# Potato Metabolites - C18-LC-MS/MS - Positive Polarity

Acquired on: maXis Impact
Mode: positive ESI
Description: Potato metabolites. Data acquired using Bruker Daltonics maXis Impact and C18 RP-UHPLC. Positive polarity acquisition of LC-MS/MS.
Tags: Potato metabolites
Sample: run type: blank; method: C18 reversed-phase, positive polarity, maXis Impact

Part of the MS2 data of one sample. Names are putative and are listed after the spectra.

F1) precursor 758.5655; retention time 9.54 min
184.0728 999 C5H15NO4P+
414.7590 105
104.1087 103
186.0769 96
270.0484 95
419.1765 88
439.0697 88
241.0461 86 C7H14O7P+
305.0718 79
544.0469 77
622.0288 76
369.0699 72
185.0742 65
442.8777 65
390.0404 62
137.0605 58 C8H9O2+
412.8661 57
566.1339 57
608.5862 57
633.9600 55
125.0005 53 C2H6O4P+
186.0981 53
427.0209 53
626.4128 53
522.9857 52
F2) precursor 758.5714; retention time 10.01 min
184.0728 999 C5H15NO4P+
185.0743 149
755.4496 92
756.4611 84
186.0713 66
164.0134 57
99.0035 55
470.1240 52
86.0998 48
177.9199 48
756.7092 44
124.9963 43
756.2662 43
309.2855 42
696.0697 42
295.0121 40
208.0293 38
184.1739 37
623.0046 37
187.8167 36
166.0671 34
370.3512 32
410.2810 32
F3) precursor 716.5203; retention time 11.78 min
575.4999 999 C37H67O4+
576.5089 331 C33H71NO4P+
263.2339 141
137.1295 135
95.0834 126
573.4886 122 C37H65O4+
98.1114 120
261.2090 115 C17H27NO+•
165.1615 107
109.0999 104 C8H13+
95.0552 100
107.0819 96
121.0983 94
173.1415 94
203.0864 94 C16H11+
577.5049 94
254.0474 89
573.5353 89
653.9219 87
299.0081 85
306.3834 85
122.1023 78
148.1234 78
338.2698 78 C20H36NO3+
123.1199 76
138.0625 76
239.2384 76 C16H31O+
575.9187 74
577.6999 74
653.0223 74
155.0066 72
443.1845 72
135.1079 70
135.1333 70
306.2722 70
568.5273 70 C35H70NO4+
F4) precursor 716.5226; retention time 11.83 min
575.5028 999 C37H67O4+
576.5036 365
577.5043 127
263.2352 86 C18H31O+
239.2366 81 C16H31O+
282.2772 69 C18H36NO+
123.1173 55 C9H15+
121.1037 53
337.2854 44 C18H42O3P+
575.3460 44
109.1033 43
119.0827 42
95.0863 41 C7H11+
177.1613 30
F5) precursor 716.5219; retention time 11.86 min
575.5016 999 C37H67O4+
576.5084 446 C33H71NO4P+
239.2344 155
577.5121 110
306.2799 97 C20H36NO+
95.0850 94 C7H11+
263.2394 82
337.2749 73 C21H37O3+
123.1178 59 C9H15+
313.2750 58 C19H37O3+
133.1001 40
107.0873 39
135.1160 38
147.1145 37
93.0698 35
282.2744 35
137.1271 33
81.0700 33
F6) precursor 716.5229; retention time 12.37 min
575.5034 999 C37H67O4+
576.5049 275
577.5129 110
263.2337 89
313.2715 81 C19H37O3+
147.1149 56
337.2748 50 C21H37O3+
95.0857 48 C7H11+
109.1013 46 C8H13+
175.1482 45 C13H19+
163.1499 43
121.0992 41
239.2366 41 C16H31O+
137.1318 40 C10H17+
319.2741 39
123.1161 36
240.2447 35
454.2874 34

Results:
F1 (758.5655): [M+H]+ of PC 34:2, C42H80NO8P (rule-based lipid annotation). Only the total of carbons and double bonds is known.
F2 (758.5714): Lipid: PC 34:2 (C42H80NO8P, [M+H]+). Sum composition; the individual chains are not resolved.
F3 (716.5203): Fragments are those of a phosphatidylethanolamine. Mass fits PE 34:2, C39H74NO8P, as [M+H]+. Sum composition; the individual chains are not resolved.
F4 (716.5226): Level 3: PE 34:2 | C39H74NO8P | [M+H]+.
F5 (716.5219): PE 34:2, C39H74NO8P, [M+H]+; phosphatidylethanolamine by its class-specific fragments. Sum composition; the individual chains are not resolved.
F6 (716.5229): [M+H]+ of PE 34:2, C39H74NO8P (rule-based lipid annotation).
